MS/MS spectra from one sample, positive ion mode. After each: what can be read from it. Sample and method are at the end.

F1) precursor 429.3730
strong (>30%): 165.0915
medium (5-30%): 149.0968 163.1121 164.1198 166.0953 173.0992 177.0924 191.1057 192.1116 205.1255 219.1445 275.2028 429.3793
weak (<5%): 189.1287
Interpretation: Composition C29H49O2+; not identified further. Likely class: Prenol lipids. Estimated probability 0.98. Elutes at 9.1 min.
Assigned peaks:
  m/z 149.0968 C10H13O+
  m/z 163.1121 C11H15O+
  m/z 165.0915 C10H13O2+
  m/z 177.0924 C11H13O2+
  m/z 189.1287 C13H17O+
  m/z 191.1057 C12H15O2+
  m/z 275.2028 C18H27O2+
Chance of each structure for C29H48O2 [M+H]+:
  Cc1c(C)c2c(c(C)c1O)CCC(C)(C=CCC(C)CCCC(C)CCCC(C)C)O2 (0.26)
  not listed (0.74)

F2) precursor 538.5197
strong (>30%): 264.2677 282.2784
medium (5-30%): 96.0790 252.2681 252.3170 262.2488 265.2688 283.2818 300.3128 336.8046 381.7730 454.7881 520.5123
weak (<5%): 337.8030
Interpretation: Lipid: Cer 18:1;O2/16:0 (C34H67NO3, [M+H]+). Elutes at 9.8 min.
Assigned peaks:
  m/z 252.2681 C17H34N+
  m/z 264.2677 C18H34N+
  m/z 282.2784 C18H36NO+
  m/z 520.5123 C34H66NO2+ (H2O lost)

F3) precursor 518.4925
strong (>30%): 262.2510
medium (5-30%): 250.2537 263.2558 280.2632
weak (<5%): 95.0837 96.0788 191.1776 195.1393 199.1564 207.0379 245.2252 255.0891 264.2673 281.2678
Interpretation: Ion C34H64NO2+, likely [M+H-H2O]+ of C34H65NO3; structure open. Estimated probability 0.95. Elutes at 9.6 min.
Assigned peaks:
  m/z 250.2537 C17H32N+
  m/z 262.2510 C18H32N+
  m/z 280.2632 C18H34NO+

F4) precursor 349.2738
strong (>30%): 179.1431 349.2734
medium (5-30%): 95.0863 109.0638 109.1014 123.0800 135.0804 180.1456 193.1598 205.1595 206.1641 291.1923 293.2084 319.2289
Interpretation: Composition C22H37O3+; not identified further. Estimated probability 0.97. Elutes at 7.8 min.
Assigned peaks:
  m/z 95.0863 C7H11+
  m/z 109.0638 C7H9O+
  m/z 109.1014 C8H13+
  m/z 123.0800 C8H11O+
  m/z 135.0804 C9H11O+
  m/z 179.1431 C12H19O+
  m/z 193.1598 C13H21O+
  m/z 205.1595 C14H21O+
  m/z 319.2289 C20H31O3+ (C2H6 lost)
  m/z 349.2734 precursor

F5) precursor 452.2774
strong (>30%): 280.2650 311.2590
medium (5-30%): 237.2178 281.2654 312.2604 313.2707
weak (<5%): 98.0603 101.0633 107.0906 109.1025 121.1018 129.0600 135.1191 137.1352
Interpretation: Lipid: LPE 16:1 (C21H42NO7P, [M+H]+). Double-bond position and branching are not determined. Elutes at 5.9 min.
Assigned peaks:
  m/z 280.2650 C18H34NO+
  m/z 311.2590 C19H35O3+

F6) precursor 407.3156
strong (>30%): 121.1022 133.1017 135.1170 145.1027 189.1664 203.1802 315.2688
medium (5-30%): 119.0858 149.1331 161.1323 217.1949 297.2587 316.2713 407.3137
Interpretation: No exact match. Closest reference: MG 18:3 ([M+H]+ 353.2686), shifted by +54.0470 (+C4H6). 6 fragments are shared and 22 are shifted. So [M+H]+ of C25H42O4. Treat the relationship as a lead only. Elutes at 7.4 min.
Assigned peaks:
  m/z 119.0858 C9H11+
  m/z 121.1022 C9H13+
  m/z 133.1017 C10H13+
  m/z 135.1170 C10H15+
  m/z 145.1027 C11H13+
  m/z 149.1331 C11H17+
  m/z 161.1323 C12H17+
  m/z 203.1802 C15H23+
  m/z 217.1949 C16H25+
  m/z 297.2587 C22H33+
  m/z 315.2688 C22H35O+ (C3H8O3 lost)
  m/z 407.3137 precursor

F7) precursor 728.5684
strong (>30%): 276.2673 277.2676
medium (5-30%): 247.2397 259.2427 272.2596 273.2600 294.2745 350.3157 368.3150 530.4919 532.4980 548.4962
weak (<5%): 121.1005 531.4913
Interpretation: Lipid HexCer 35:2;O3 (C41H77NO9, [M+H]+); chains and positions are not fixed. Estimated probability 0.92. Elutes at 8.8 min.
Assigned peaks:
  m/z 121.1005 C9H13+
  m/z 259.2427 C19H31+
  m/z 272.2596 C16H34NO2+
  m/z 276.2673 C19H34N+
  m/z 368.3150 C22H42NO3+
  m/z 530.4919 C35H64NO2+
  m/z 531.4913 C39H63+
  m/z 532.4980 C31H66NO5+

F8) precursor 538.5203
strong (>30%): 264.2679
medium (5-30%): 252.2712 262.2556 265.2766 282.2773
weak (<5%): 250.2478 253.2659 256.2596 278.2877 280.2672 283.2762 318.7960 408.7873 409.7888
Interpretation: ceramide; Cer 18:1;O2/16:0; C34H67NO3; [M+H]+. Elutes at 9.8 min.
Assigned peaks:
  m/z 264.2679 C18H34N+
  m/z 282.2773 C18H36NO+

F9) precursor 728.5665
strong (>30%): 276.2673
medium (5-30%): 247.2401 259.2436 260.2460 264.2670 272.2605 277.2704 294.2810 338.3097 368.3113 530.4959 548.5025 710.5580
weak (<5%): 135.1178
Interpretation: Lipid HexCer 35:2;O3 (C41H77NO9, [M+H]+); chains and positions are not fixed. Estimated probability 0.93. Elutes at 8.8 min.
Assigned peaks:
  m/z 135.1178 C10H15+
  m/z 259.2436 C19H31+
  m/z 264.2670 C18H34N+
  m/z 272.2605 C16H34NO2+
  m/z 276.2673 C19H34N+
  m/z 294.2810 C19H36NO+
  m/z 530.4959 C35H64NO2+
  m/z 548.5025 C35H66NO3+
  m/z 710.5580 C41H76NO8+ (H2O lost)

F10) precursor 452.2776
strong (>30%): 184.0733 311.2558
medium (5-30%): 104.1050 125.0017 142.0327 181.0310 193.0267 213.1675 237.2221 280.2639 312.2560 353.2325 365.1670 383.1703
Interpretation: Composition C21H43NO7P+; not identified further. Likely class: Glycerophospholipids. Estimated probability 0.99. Elutes at 5.6 min.
Assigned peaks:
  m/z 184.0733 C5H15NO4P+
  m/z 193.0267 C6H10O5P+
  m/z 237.2221 C16H29O+
  m/z 280.2639 C18H34NO+
  m/z 311.2558 C19H35O3+
  m/z 312.2560 C18H34NO3+

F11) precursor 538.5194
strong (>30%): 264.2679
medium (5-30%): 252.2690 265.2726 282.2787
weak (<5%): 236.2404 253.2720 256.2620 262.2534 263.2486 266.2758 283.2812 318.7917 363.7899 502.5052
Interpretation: Lipid: Cer 18:1;O2/16:0 (C34H67NO3, [M+H]+). Double-bond positions are not determined. Elutes at 9.9 min.
Assigned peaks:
  m/z 252.2690 C17H34N+
  m/z 264.2679 C18H34N+
  m/z 282.2787 C18H36NO+

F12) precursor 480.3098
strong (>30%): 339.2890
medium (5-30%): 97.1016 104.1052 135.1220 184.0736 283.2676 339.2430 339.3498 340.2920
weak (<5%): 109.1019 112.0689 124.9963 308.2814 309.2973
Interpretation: Composition C23H47NO7P+; not identified further. Likely class: Glycerophospholipids. Estimated probability 0.98. Elutes at 6.3 min.
Assigned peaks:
  m/z 97.1016 C7H13+
  m/z 109.1019 C8H13+
  m/z 184.0736 C5H15NO4P+
  m/z 339.2890 C21H39O3+

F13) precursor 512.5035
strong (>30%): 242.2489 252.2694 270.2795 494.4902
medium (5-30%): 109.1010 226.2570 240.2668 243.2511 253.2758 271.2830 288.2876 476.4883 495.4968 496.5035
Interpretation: Ion C32H66NO3+, likely [M+H]+ of C32H65NO3; structure open. Estimated probability 0.96. Elutes at 9.4 min.
Assigned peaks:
  m/z 109.1010 C8H13+
  m/z 240.2668 C16H34N+
  m/z 242.2489 C15H32NO+
  m/z 252.2694 C17H34N+
  m/z 270.2795 C17H36NO+
  m/z 288.2876 C17H38NO2+
  m/z 494.4902 C32H64NO2+ (H2O lost)

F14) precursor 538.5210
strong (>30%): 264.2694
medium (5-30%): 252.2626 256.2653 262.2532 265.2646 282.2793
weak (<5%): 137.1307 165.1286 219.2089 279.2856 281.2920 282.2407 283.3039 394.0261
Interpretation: ceramide; Cer 18:1;O2/16:0; C34H67NO3; [M+H]+. Elutes at 9.9 min.
Assigned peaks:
  m/z 256.2653 C16H34NO+
  m/z 262.2532 C18H32N+
  m/z 264.2694 C18H34N+
  m/z 282.2793 C18H36NO+

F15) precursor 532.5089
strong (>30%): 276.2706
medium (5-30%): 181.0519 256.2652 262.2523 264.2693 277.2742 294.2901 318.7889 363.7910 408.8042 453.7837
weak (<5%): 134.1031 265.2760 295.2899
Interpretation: Composition C35H66NO2+; not identified further. Estimated probability 0.98. Elutes at 9.8 min.
Assigned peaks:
  m/z 256.2652 C16H34NO+
  m/z 262.2523 C18H32N+
  m/z 264.2693 C18H34N+
  m/z 276.2706 C19H34N+

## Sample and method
Organism or sample type: Oculina patagonica
Mass spectrometer: maXis
Study design: Oculina patagonica corals and the pathogens Vibrio mediterranei and Vibrio coralliilyticus were studied alone and together, in petri-dish cultures and in coral experiments at 20 and 28 °C. Corals were uninfected, infected, or exposed to vibrios enclosed in dialysis membranes. The aim was to see how Vibrio competition changes coral metabolomes.
Sample: method: C18 reversed phase, ESI positive, maXis Q-TOF; material: coral tissue; setting: 20 °C; treatment: uninfected control
Project: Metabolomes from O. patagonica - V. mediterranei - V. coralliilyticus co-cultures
